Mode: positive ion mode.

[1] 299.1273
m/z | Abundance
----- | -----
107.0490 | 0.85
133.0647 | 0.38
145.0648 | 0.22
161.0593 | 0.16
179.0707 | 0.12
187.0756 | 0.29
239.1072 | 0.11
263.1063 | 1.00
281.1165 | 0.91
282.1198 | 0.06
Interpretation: [M+H]+ of Enterolactone (C18H18O4); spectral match. O=C1OCC(Cc2cccc(O)c2)C1Cc1cccc(O)c1. Class: Lignans, neolignans and related compounds / Furanoid lignans. RT = 196 s.
Peak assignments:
  281.1165 = C18H17O3+
  263.1063 = C18H15O2+
  239.1072 = C16H15O2+
  187.0756 = C12H11O2+
  179.0707 = C10H11O3+
  161.0593 = C10H9O2+
  145.0648 = C10H9O+
  133.0647 = C9H9O+
  107.0490 = C7H7O+ (*Cc1cccc(O)c1)

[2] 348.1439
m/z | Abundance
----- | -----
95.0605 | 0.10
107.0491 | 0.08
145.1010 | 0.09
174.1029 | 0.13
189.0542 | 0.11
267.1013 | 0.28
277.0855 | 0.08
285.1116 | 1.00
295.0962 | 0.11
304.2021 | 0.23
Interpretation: Likely formula C18H18O6 ([M+NH4]+, ion C18H22NO6+). RT = 197 s.
Peak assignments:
  295.0962 = C18H15O4+
  285.1116 = C17H17O4+
  277.0855 = C18H13O3+
  267.1013 = C17H15O3+
  189.0542 = C11H9O3+
  145.1010 = C11H13+
  107.0491 = C7H7O+
Ranked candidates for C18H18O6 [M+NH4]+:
  2,2-bis[(2-hydroxyphenyl)methyl]butanedioic acid, O=C(O)CC(Cc1ccccc1O)(Cc1ccccc1O)C(=O)O (7%)
  2,2-bis(3-hydroxyphenyl)hexanedioic acid, O=C(O)CCCC(C(=O)O)(c1cccc(O)c1)c1cccc(O)c1 (6%)
  O=C(O)CCc1ccc(O)c(-c2cc(CCC(=O)O)ccc2O)c1 (4%)
  other (83%)

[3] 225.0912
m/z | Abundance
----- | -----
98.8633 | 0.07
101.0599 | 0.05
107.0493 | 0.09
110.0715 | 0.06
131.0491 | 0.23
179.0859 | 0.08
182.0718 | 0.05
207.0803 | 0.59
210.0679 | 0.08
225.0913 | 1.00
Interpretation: The ion is C15H13O2+. RT = 199 s.
Peak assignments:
  225.0913 = precursor
  210.0679 = C14H10O2+•
  207.0803 = C15H11O+
  179.0859 = C14H11+
  131.0491 = C9H7O+
  107.0493 = C7H7O+

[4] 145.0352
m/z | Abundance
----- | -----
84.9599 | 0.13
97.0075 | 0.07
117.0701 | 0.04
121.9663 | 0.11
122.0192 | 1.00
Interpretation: No confident match or formula. RT = 199 s

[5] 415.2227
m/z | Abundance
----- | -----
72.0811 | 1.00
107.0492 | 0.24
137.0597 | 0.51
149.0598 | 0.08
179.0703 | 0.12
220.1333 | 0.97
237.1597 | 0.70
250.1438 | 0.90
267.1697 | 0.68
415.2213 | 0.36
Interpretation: Likely formula C23H30N2O5 ([M+H]+, ion C23H31N2O5+). RT = 199 s.
Peak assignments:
  415.2213 = precursor
  267.1697 = C14H23N2O3+
  250.1438 = C14H20NO3+
  237.1597 = C13H21N2O2+
  220.1333 = C13H18NO2+
  179.0703 = C10H11O3+
  149.0598 = C9H9O2+
  137.0597 = C8H9O2+
  107.0492 = C7H7O+
  72.0811 = C4H10N+
Ranked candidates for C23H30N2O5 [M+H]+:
  COc1cc(CCC(=O)NCCCCNC(=O)CCc2ccc(O)cc2)ccc1O (in silico) (20%)
  other (80%)

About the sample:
Organism or sample type: Mus musculus
Instrument: Q Exactive
This injection: strain: C57BL/6N; latitude and longitude as deposited: 42.06 N, 87.67 W; treatment: MV; time: surgery; sleep: ad libitum; material: stool; extract: methanol-water (1:1); method: C18 reverse phase, positive mode, Q Exactive
Study: ONR Primary - Stool
MassIVE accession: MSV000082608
